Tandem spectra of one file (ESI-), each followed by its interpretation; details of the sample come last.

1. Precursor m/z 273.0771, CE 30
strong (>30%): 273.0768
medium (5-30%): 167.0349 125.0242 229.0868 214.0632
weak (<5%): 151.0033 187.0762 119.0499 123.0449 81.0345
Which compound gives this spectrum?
Likely formula C15H14O5 ([M-H]-, ion C15H13O5-). Observed at 633 s.
Candidates for C15H14O5 [M-H]-, with the chance of each: COc1ccc(CC(=O)c2c(O)cc(O)cc2O)cc1 (0.13) | phloretin, O=C(CCc1ccc(O)cc1)c1c(O)cc(O)cc1O (0.13) | none of these (0.74)
Assigned peaks: 81.0345 C5H5O- | 119.0499 C8H7O- | 123.0449 C7H7O2- | 125.0242 C6H5O3- | 167.0349 C8H7O4- | 187.0762 C12H11O2- (loss of C3H2O3) | 214.0632 C13H10O3-• | 229.0868 C14H13O3- (loss of CO2) | 273.0768 C15H13O5- precursor

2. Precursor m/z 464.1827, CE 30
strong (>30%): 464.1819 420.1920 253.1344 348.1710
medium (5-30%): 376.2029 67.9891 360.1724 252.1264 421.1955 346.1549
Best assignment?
Likely formula C25H27N3O6 ([M-H]-, ion C25H26N3O6-). Likely class: Tetrapyrroles and derivatives. Observed at 665 s.
Candidates for C25H27N3O6 [M-H]-, with the chance of each: Uroerythrin, C=CC1=C(C)C(=O)N=C1C=c1[nH]c(=Cc2[nH]c(O)c(C)c2CCC(=O)O)c(CCC(=O)O)c1C (0.43) | C=CC1=C(C)C(C=c2[nH]c(=Cc3[nH]c(O)c(C)c3CCC(=O)O)c(CCC(=O)O)c2C)=NC1=O (0.23) | none of these (0.34)
Assigned peaks: 253.1344 C16H17N2O- | 346.1549 C21H20N3O2- | 348.1710 C21H22N3O2- | 360.1724 C22H22N3O2- | 376.2029 C23H26N3O2- (loss of C2O4) | 420.1920 C24H26N3O4- (loss of CO2) | 464.1819 C25H26N3O6- precursor

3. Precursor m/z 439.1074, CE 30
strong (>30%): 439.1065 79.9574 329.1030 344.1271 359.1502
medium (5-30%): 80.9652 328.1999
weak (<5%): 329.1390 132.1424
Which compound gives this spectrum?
Likely formula C20H24O9S ([M-H]-, ion C20H23O9S-). Observed at 598 s.
Assigned peaks: 80.9652 HO3S- | 329.1030 C18H17O6- | 329.1390 C19H21O5- | 344.1271 C19H20O6-• | 359.1502 C20H23O6- (loss of SO3) | 439.1065 C20H23O9S- precursor

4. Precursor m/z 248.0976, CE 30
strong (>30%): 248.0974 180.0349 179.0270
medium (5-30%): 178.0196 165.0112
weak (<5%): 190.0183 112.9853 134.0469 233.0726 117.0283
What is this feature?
Likely formula C11H15N5S ([M-H]-, ion C11H14N5S-). Likely class: Imidazopyrimidines. Observed at 654 s.
Candidates for C11H15N5S [M-H]-, with the chance of each: N-(3-methylbut-2-enyl)-2-methylsulfanyl-7H-purin-6-amine, CSc1nc(NCC=C(C)C)c2[nH]cnc2n1 (0.43) | N-(3-methylbut-2-enyl)-8-methylsulfanyl-7H-purin-6-amine, CSc1nc2ncnc(NCC=C(C)C)c2[nH]1 (0.09) | none of these (0.48)
Assigned peaks: 134.0469 C5H4N5- | 165.0112 C5H3N5S-• | 178.0196 C6H4N5S- (loss of C5H10) | 179.0270 C6H5N5S-• | 180.0349 C6H6N5S- (loss of C5H8) | 190.0183 C7H4N5S- (loss of C4H10) | 248.0974 C11H14N5S- precursor

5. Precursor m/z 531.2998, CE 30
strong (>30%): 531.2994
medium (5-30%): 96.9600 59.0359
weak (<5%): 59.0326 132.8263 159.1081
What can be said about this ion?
Likely formula C27H48O8S ([M-H]-, ion C27H47O8S-). Likely class: Steroids and steroid derivatives. Observed at 689 s.
Candidates for C27H48O8S [M-H]-, with the chance of each: CC(C)C(O)CCC(C)C1CC(OS(=O)(=O)O)C2C3CC(O)C4(O)CC(O)CCC4(C)C3CCC12C (0.15) | 5b-Cyprinol sulfate, CC(CCCC(CO)COS(=O)(=O)O)C1CCC2C3C(O)CC4CC(O)CCC4(C)C3CC(O)C12C (0.09) | CC(C)CCCC(C)C1C(OS(=O)(=O)O)C(O)C2C3CC(O)C4(O)CC(O)CCC4(C)C3CCC21C (0.07) | CC(CCCC(C)C1CC(O)C2C3CC(O)C4(O)CC(O)CCC4(C)C3CCC12C)COS(=O)(=O)O (0.04) | CC(CO)CCCC(C)C1CC(OS(=O)(=O)O)C2C3CC(O)C4(O)CC(O)CCC4(C)C3CCC12C (0.04) | none of these (0.61)
Assigned peaks: 96.9600 HO4S- | 531.2994 C27H47O8S- precursor

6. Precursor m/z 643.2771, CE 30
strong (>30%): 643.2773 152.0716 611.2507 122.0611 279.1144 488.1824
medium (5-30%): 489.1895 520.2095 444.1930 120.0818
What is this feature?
Likely formula C35H40N4O8 ([M-H]-, ion C35H39N4O8-). Likely class: Tetrapyrroles and derivatives. Observed at 675 s.
Candidates for C35H40N4O8 [M-H]-, with the chance of each: C=CC1=C(C)C(Cc2[nH]c(C3c4[nH]c(Cc5[nH]c(C=O)c(C)c5CCO)c(C)c4C(=O)C3C(=O)OC)c(CCC(=O)O)c2C)NC1=O (0.29) | none of these (0.71)
Assigned peaks: 120.0818 C8H10N- | 122.0611 C7H8NO- | 152.0716 C8H10NO2- | 279.1144 C17H15N2O2- | 444.1930 C26H26N3O4- | 488.1824 C27H26N3O6- | 520.2095 C28H30N3O7- | 611.2507 C34H35N4O7- (loss of CH4O) | 643.2773 C35H39N4O8- precursor

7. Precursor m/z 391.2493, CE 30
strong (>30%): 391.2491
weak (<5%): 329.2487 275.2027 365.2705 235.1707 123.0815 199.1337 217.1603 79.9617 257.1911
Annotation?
Likely formula C23H36O5 ([M-H]-, ion C23H35O5-). Likely class: Steroids and steroid derivatives. Observed at 661 s.
Candidates for C23H36O5 [M-H]-, with the chance of each: CC(CC(=O)O)C1CCC2C3C(=O)CC4CC(O)CCC4(C)C3CC(O)C12C (0.42) | CC12CCC(=O)CC1CC(O)C1C2CC(O)C2(C)C(CCCC(=O)O)CCC12 (0.11) | none of these (0.47)
Assigned peaks: 123.0815 C8H11O- | 199.1337 C11H19O3- | 217.1603 C15H21O- | 235.1707 C15H23O2- | 257.1911 C18H25O- | 275.2027 C18H27O2- | 329.2487 C22H33O2- (loss of CH2O3) | 391.2491 C23H35O5- precursor

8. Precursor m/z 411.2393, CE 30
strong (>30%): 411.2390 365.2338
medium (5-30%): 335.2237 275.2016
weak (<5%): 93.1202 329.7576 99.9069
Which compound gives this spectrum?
The ion is C22H35O7-. Observed at 601 s.
Assigned peaks: 275.2016 C18H27O2- | 335.2237 C20H31O4- (loss of C2H4O3) | 365.2338 C21H33O5- (loss of CH2O2) | 411.2390 C22H35O7- precursor

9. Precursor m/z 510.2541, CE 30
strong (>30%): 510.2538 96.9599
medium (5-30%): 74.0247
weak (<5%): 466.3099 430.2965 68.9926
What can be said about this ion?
Likely formula C26H41NO7S ([M-H]-, ion C26H40NO7S-). Likely class: Steroids and steroid derivatives. Observed at 688 s.
Candidates for C26H41NO7S [M-H]-, with the chance of each: CC(CCC(=O)NCC(=O)O)C1CCC2C3CC=C4CC(OS(=O)(=O)O)CCC4(C)C3CCC12C (0.49) | none of these (0.51)
Assigned peaks: 74.0247 C2H4NO2- | 96.9599 HO4S- | 430.2965 C26H40NO4- (loss of SO3) | 510.2538 C26H40NO7S- precursor

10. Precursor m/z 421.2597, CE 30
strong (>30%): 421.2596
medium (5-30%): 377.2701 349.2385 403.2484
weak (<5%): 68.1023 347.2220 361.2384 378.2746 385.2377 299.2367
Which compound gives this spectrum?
The ion is C24H37O6-. Observed at 618 s.
Assigned peaks: 299.2367 C21H31O- | 347.2220 C21H31O4- (loss of C3H6O2) | 349.2385 C21H33O4- (loss of C3H4O2) | 361.2384 C22H33O4- (loss of C2H4O2) | 377.2701 C23H37O4- (loss of CO2) | 385.2377 C24H33O4- (loss of 2 H2O) | 403.2484 C24H35O5- (loss of H2O) | 421.2596 C24H37O6- precursor

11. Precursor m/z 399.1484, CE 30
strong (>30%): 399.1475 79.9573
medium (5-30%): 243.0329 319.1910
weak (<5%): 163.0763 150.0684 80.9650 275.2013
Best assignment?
Likely formula C19H28O7S ([M-H]-, ion C19H27O7S-). Likely class: Benzopyrans. Observed at 682 s.
Candidates for C19H28O7S [M-H]-, with the chance of each: Cc1c(C)c2c(c(C)c1OS(=O)(=O)O)CCC(C)(CCCC(C)C(=O)O)O2 (in silico) (0.23) | none of these (0.77)
Assigned peaks: 80.9650 HO3S- | 163.0763 C10H11O2- | 243.0329 C10H11O5S- | 319.1910 C19H27O4- (loss of SO3) | 399.1475 C19H27O7S- precursor

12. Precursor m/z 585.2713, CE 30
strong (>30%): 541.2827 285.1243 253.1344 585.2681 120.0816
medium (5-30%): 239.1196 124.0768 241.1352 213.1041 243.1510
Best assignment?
Likely formula C33H38N4O6 ([M-H]-, ion C33H37N4O6-). Likely class: Tetrapyrroles and derivatives. Observed at 679 s.
Candidates for C33H38N4O6 [M-H]-, with the chance of each: C=CC1=C(C)C(=O)NC1=Cc1[nH]c(Cc2[nH]c(CC3NC(=O)C(C=C)=C3C)c(C)c2CCC(=O)O)c(CCC(=O)O)c1C (0.30) | none of these (0.70)
Assigned peaks: 120.0816 C8H10N- | 124.0768 C7H10NO- | 213.1041 C13H13N2O- | 239.1196 C15H15N2O- | 241.1352 C15H17N2O- | 243.1510 C15H19N2O- | 253.1344 C16H17N2O- | 285.1243 C16H17N2O3- | 541.2827 C32H37N4O4- (loss of CO2) | 585.2681 C33H37N4O6- precursor

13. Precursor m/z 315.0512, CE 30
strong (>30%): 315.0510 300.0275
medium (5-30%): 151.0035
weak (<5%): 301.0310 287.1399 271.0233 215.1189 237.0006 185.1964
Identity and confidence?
[M-H]- of Isorhamnetin (C16H12O7); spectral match. COc1cc(-c2oc3cc(O)cc(O)c3c(=O)c2O)ccc1O The spectrum does not separate it from Tamarixetin (COc1ccc(-c2oc3cc(O)cc(O)c3c(=O)c2O)cc1O). Class: Phenylpropanoids and polyketides > Flavonoids. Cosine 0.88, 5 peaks. Observed at 666 s.
Assigned peaks: 300.0275 C15H8O7-• | 315.0510 C16H11O7- precursor

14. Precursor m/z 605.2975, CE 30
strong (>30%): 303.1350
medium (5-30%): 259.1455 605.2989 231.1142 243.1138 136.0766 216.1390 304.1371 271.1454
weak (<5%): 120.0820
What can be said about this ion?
Unknown. Observed at 679 s.

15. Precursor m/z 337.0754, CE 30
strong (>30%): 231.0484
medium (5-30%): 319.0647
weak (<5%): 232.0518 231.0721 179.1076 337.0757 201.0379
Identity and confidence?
Tentative composition C16H17O6S-. Observed at 632 s.
Assigned peaks: 231.0484 C13H11O2S- | 319.0647 C16H15O5S- (loss of H2O) | 337.0757 C16H17O6S- precursor

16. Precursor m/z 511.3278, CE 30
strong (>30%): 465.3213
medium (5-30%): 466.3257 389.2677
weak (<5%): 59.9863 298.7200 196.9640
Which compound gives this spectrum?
The ion is C28H47O8-. Likely class: Steroids and steroid derivatives. Observed at 618 s.
Assigned peaks: 389.2677 C24H37O4- | 465.3213 C27H45O6- (loss of CH2O2)

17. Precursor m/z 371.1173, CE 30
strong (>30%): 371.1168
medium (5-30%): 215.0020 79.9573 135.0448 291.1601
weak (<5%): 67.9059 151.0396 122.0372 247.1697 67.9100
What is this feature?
Likely formula C17H24O7S ([M-H]-, ion C17H23O7S-). Observed at 643 s.
Candidates for C17H24O7S [M-H]-, with the chance of each: Cc1cc(OS(=O)(=O)O)cc2c1OC(C)(CCCC(C)C(=O)O)CC2 (in silico) (0.11) | none of these (0.89)
Assigned peaks: 122.0372 C7H6O2-• | 135.0448 C8H7O2- | 151.0396 C8H7O3- | 215.0020 C8H7O5S- | 247.1697 C16H23O2- | 291.1601 C17H23O4- (loss of SO3) | 371.1168 C17H23O7S- precursor

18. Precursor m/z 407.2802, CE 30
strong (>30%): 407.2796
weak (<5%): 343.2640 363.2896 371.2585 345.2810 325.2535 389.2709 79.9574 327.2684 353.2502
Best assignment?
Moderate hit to cholic acid, CC(CCC(=O)O)C1CCC2C3C(O)CC4CC(O)CCC4(C)C3CC(O)C12C; C24H40O5 as [M-H]-. The formula is firmer than the structure. Compound class: Steroids and steroid derivatives. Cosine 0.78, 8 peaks. Observed at 666 s.
Assigned peaks: 325.2535 C23H33O- (loss of CH6O4) | 327.2684 C23H35O- (loss of CH4O4) | 343.2640 C23H35O2- (loss of CH2O2 + H2O) | 345.2810 C23H37O2- (loss of CH2O3) | 353.2502 C24H33O2- (loss of 3 H2O) | 363.2896 C23H39O3- (loss of CO2) | 371.2585 C24H35O3- (loss of 2 H2O) | 389.2709 C24H37O4- (loss of H2O) | 407.2796 C24H39O5- precursor

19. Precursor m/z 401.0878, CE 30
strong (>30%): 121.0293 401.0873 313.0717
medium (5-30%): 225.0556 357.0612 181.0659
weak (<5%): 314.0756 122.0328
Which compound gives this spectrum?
Tentative composition C20H17O9-. Observed at 675 s.
Candidates for C20H18O9 [M-H]-, with the chance of each: O=C(O)c1ccc(C(=O)OCCOC(=O)c2ccc(C(=O)OCCO)cc2)cc1 (0.34) | O=C(O)c1ccc(C(=O)OCCOCCOC(=O)c2ccc(C(=O)O)cc2)cc1 (0.08) | none of these (0.58)
Assigned peaks: 121.0293 C7H5O2- | 181.0659 C13H9O- | 225.0556 C14H9O3- | 313.0717 C17H13O6- (loss of C3H4O3) | 357.0612 C18H13O8- (loss of C2H4O) | 401.0873 C20H17O9- precursor

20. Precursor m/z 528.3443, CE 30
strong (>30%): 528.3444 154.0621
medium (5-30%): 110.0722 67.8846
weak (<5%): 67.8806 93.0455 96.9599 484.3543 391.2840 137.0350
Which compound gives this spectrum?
Likely formula C30H47N3O5 ([M-H]-, ion C30H46N3O5-). Likely class: Steroids and steroid derivatives. Observed at 667 s.
Candidates for C30H47N3O5 [M-H]-, with the chance of each: His-CDCA, CC(CCC(=O)NC(Cc1cnc[nH]1)C(=O)O)C1CCC2C3C(O)CC4CC(O)CCC4(C)C3CCC12C (0.13) | His-HDCA, CC(CCC(=O)NC(Cc1cnc[nH]1)C(=O)O)C1CCC2C3CC(O)C4CC(O)CCC4(C)C3CCC12C (in silico) (0.05) | His-DCA, CC(CCC(=O)NC(Cc1cnc[nH]1)C(=O)O)C1CCC2C3CCC4CC(O)CCC4(C)C3CC(O)C12C (0.03) | none of these (0.79)
Assigned peaks: 93.0455 C5H5N2- | 110.0722 C5H8N3- | 154.0621 C6H8N3O2- | 484.3543 C29H46N3O3- (loss of CO2) | 528.3444 C30H46N3O5- precursor

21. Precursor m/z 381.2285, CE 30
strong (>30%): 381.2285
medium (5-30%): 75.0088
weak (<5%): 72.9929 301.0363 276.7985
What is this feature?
The ion is C21H33O6-. Observed at 614 s.
Assigned peaks: 72.9929 C2HO3- | 75.0088 C2H3O3- | 381.2285 C21H33O6- precursor

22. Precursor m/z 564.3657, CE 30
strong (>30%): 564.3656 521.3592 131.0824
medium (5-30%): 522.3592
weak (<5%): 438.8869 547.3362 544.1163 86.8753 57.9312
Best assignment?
Likely formula C30H51N3O7 ([M-H]-, ion C30H50N3O7-). Likely class: Steroids and steroid derivatives. Observed at 657 s.
Assigned peaks: 131.0824 C5H11N2O2- | 521.3592 C29H49N2O6- (loss of HNCO) | 547.3362 C30H47N2O7- (loss of NH3) | 564.3656 C30H50N3O7- precursor

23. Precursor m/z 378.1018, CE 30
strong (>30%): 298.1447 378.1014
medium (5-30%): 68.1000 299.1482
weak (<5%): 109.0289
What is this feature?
Likely formula C18H21NO6S ([M-H]-, ion C18H20NO6S-). Observed at 647 s.
Assigned peaks: 298.1447 C18H20NO3- (loss of SO3) | 378.1014 C18H20NO6S- precursor

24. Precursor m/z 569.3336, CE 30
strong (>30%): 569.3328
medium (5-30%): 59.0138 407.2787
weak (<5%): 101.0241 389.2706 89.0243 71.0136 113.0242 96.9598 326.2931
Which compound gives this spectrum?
The ion is C30H49O10-. Likely class: Steroids and steroid derivatives. Observed at 682 s.
Assigned peaks: 59.0138 C2H3O2- | 71.0136 C3H3O2- | 89.0243 C3H5O3- | 101.0241 C4H5O3- | 113.0242 C5H5O3- | 389.2706 C24H37O4- | 407.2787 C24H39O5- | 569.3328 C30H49O10- precursor

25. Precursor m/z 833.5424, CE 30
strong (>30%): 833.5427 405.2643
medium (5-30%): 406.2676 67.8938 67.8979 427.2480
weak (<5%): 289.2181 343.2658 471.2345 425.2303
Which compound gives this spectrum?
Not annotated. Observed at 678 s.

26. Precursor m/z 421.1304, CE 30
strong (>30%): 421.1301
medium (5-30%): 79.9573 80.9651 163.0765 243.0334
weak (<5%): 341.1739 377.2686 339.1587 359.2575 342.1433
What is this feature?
Likely formula C19H28O7S ([M+Na-2H]-, ion C19H26NaO7S-). Likely class: Benzopyrans. Another ion of the same compound would help confirm this. Observed at 683 s.
Assigned peaks: 80.9651 HO3S- | 163.0765 C10H11O2- | 243.0334 C10H11O5S- | 341.1739 C19H26NaO4- (loss of SO3) | 421.1301 C19H26NaO7S- precursor

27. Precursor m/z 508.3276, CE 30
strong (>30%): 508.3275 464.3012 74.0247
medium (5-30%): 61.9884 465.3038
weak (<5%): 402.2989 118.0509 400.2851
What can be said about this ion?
[M-H]- of C28H47NO7. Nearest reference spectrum Thr-CA, CC(O)C(NC(=O)CCC(C)C1CCC2C3C(O)CC4CC(O)CCC4(C)C3CC(O)C12C)C(=O)O; the fit is partial, so an isomer is as likely. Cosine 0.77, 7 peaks. Observed at 687 s.
Assigned peaks: 74.0247 C2H4NO2- | 118.0509 C4H8NO3- | 400.2851 C25H38NO3- | 464.3012 C26H42NO6- (loss of C2H4O) | 508.3275 C28H46NO7- precursor

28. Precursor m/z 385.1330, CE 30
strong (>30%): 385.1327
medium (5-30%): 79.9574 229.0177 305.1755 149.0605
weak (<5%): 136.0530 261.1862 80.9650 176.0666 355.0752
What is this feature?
Likely formula C18H26O7S ([M-H]-, ion C18H25O7S-). Likely class: Benzopyrans. Observed at 662 s.
Candidates for C18H26O7S [M-H]-, with the chance of each: Cc1c(OS(=O)(=O)O)cc2c(c1C)OC(C)(CCCC(C)C(=O)O)CC2 (in silico) (0.20) | none of these (0.80)
Assigned peaks: 80.9650 HO3S- | 136.0530 C8H8O2-• | 149.0605 C9H9O2- | 229.0177 C9H9O5S- | 261.1862 C17H25O2- | 305.1755 C18H25O4- (loss of SO3) | 385.1327 C18H25O7S- precursor

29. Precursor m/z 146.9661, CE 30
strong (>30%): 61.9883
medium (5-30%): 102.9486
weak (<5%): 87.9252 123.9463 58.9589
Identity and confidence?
Unassigned. Observed at 690 s.

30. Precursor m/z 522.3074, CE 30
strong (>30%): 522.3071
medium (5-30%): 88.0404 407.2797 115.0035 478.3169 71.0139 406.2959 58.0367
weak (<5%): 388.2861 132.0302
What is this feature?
Level 3: C28H45NO8 | [M-H]- | Asp-CA or isomer | O=C(O)C(CC(=O)O)NC(=O)CCC(C)C1CCC2C3C(O)CC4CC(O)CCC4(C)C3CC(O)C12C Could also be Asp-bMCA (CC(CCC(=O)NC(CC(=O)O)C(=O)O)C1CCC2C3C(O)C(O)C4CC(O)CCC4(C)C3CCC12C). Observed at 678 s.
Assigned peaks: 88.0404 C3H6NO2- | 115.0035 C4H3O4- | 132.0302 C4H6NO4- | 388.2861 C24H38NO3- | 406.2959 C24H40NO4- | 407.2797 C24H39O5- | 478.3169 C27H44NO6- (loss of CO2) | 522.3071 C28H44NO8- precursor

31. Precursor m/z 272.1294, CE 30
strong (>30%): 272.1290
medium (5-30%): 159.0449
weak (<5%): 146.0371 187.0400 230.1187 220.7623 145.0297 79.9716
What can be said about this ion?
Likely formula C16H19NO3 ([M-H]-, ion C16H18NO3-). Observed at 620 s.
Candidates for C16H19NO3 [M-H]-, with the chance of each: O=C(C=CC=Cc1ccc(O)c(O)c1)N1CCCCC1 (0.24) | none of these (0.76)
Assigned peaks: 145.0297 C9H5O2- | 146.0371 C9H6O2-• | 159.0449 C10H7O2- | 187.0400 C11H7O3- (loss of C5H11N) | 230.1187 C14H16NO2- (loss of C2H2O) | 272.1290 C16H18NO3- precursor

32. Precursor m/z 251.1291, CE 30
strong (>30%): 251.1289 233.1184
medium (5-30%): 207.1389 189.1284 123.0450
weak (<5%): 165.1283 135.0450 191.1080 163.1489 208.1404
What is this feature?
Likely formula C14H20O4 ([M-H]-, ion C14H19O4-). Observed at 624 s.
Candidates for C14H20O4 [M-H]-, with the chance of each: O=C(O)CCCCCCCc1cc(O)cc(O)c1 (in silico) (0.13) | none of these (0.87)
Assigned peaks: 123.0450 C7H7O2- | 135.0450 C8H7O2- | 163.1489 C12H19- (loss of C2O4) | 165.1283 C11H17O- (loss of C3H2O3) | 189.1284 C13H17O- (loss of CH2O3) | 191.1080 C12H15O2- (loss of C2H4O2) | 207.1389 C13H19O2- (loss of CO2) | 233.1184 C14H17O3- (loss of H2O) | 251.1289 C14H19O4- precursor

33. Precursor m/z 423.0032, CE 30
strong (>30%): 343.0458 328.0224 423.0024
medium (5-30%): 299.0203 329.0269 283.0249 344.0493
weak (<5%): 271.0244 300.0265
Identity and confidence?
Likely formula C17H12O11S ([M-H]-, ion C17H11O11S-). Observed at 643 s.
Assigned peaks: 343.0458 C17H11O8- (loss of SO3) | 423.0024 C17H11O11S- precursor

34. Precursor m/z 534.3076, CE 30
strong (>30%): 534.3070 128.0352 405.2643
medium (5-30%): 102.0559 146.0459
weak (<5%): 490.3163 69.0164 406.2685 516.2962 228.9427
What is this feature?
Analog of Glu-CA (CC(CCC(=O)NC(CCC(=O)O)C(=O)O)C1CCC2C3C(O)CC4CC(O)CCC4(C)C3CC(O)C12C); mass difference -2.0157, -H2. Formula C29H45NO8, [M-H]-. Probably two fewer hydrogens (one more ring or double bond); the site is not known. The link is tentative. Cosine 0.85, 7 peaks. Observed at 630 s.
Assigned peaks: 102.0559 C4H8NO2- | 128.0352 C5H6NO3- | 146.0459 C5H8NO4- | 405.2643 C24H37O5- | 490.3163 C28H44NO6- (loss of CO2) | 516.2962 C29H42NO7- (loss of H2O) | 534.3070 C29H44NO8- precursor

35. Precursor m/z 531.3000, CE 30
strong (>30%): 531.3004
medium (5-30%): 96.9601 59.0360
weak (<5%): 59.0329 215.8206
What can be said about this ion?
Likely formula C27H48O8S ([M-H]-, ion C27H47O8S-). Likely class: Steroids and steroid derivatives. Observed at 639 s.
Candidates for C27H48O8S [M-H]-, with the chance of each: CC(C)C(O)CCC(C)C1CC(OS(=O)(=O)O)C2C3CC(O)C4(O)CC(O)CCC4(C)C3CCC12C (0.15) | 5b-Cyprinol sulfate, CC(CCCC(CO)COS(=O)(=O)O)C1CCC2C3C(O)CC4CC(O)CCC4(C)C3CC(O)C12C (0.09) | CC(C)CCCC(C)C1C(OS(=O)(=O)O)C(O)C2C3CC(O)C4(O)CC(O)CCC4(C)C3CCC21C (0.07) | CC(CCCC(C)C1CC(O)C2C3CC(O)C4(O)CC(O)CCC4(C)C3CCC12C)COS(=O)(=O)O (0.04) | CC(CO)CCCC(C)C1CC(OS(=O)(=O)O)C2C3CC(O)C4(O)CC(O)CCC4(C)C3CCC12C (0.04) | none of these (0.61)
Assigned peaks: 96.9601 HO4S- | 531.3004 C27H47O8S- precursor

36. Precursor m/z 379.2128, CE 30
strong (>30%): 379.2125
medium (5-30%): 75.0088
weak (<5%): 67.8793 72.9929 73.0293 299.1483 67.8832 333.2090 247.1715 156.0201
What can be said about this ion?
The ion is C21H31O6-. Likely class: Steroids and steroid derivatives. Observed at 639 s.
Assigned peaks: 72.9929 C2HO3- | 73.0293 C3H5O2- | 75.0088 C2H3O3- | 247.1715 C16H23O2- | 299.1483 C15H23O6- (loss of C6H8) | 379.2125 C21H31O6- precursor

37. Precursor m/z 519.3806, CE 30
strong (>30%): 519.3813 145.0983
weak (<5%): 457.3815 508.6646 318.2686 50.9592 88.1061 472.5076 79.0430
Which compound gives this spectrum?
Likely formula C30H52N2O5 ([M-H]-, ion C30H51N2O5-). Likely class: Steroids and steroid derivatives. Observed at 672 s.
Candidates for C30H52N2O5 [M-H]-, with the chance of each: CC(CCC(=O)NCCCCC(N)C(=O)O)C1CCC2C3CCC4CC(O)CCC4(C)C3CC(O)C12C (0.11) | Lys-CDCA, CC(CCC(=O)NC(CCCCN)C(=O)O)C1CCC2C3C(O)CC4CC(O)CCC4(C)C3CCC12C (0.09) | Lys-HDCA, CC(CCC(=O)NC(CCCCN)C(=O)O)C1CCC2C3CC(O)C4CC(O)CCC4(C)C3CCC12C (in silico) (0.05) | Lys-DCA, CC(CCC(=O)NC(CCCCN)C(=O)O)C1CCC2C3CCC4CC(O)CCC4(C)C3CC(O)C12C (0.05) | none of these (0.70)
Assigned peaks: 145.0983 C6H13N2O2- | 457.3815 C29H49N2O2- (loss of CH2O3) | 519.3813 C30H51N2O5- precursor

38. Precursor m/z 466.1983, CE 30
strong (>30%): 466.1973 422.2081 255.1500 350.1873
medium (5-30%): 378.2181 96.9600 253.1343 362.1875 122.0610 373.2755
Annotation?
Likely formula C25H29N3O6 ([M-H]-, ion C25H28N3O6-). Observed at 674 s.
Assigned peaks: 122.0610 C7H8NO- | 253.1343 C16H17N2O- | 255.1500 C16H19N2O- | 350.1873 C21H24N3O2- | 362.1875 C22H24N3O2- | 378.2181 C23H28N3O2- (loss of C2O4) | 422.2081 C24H28N3O4- (loss of CO2) | 466.1973 C25H28N3O6- precursor

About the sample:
MS platform: Thermo Scientific Q Exactive Plus
Repository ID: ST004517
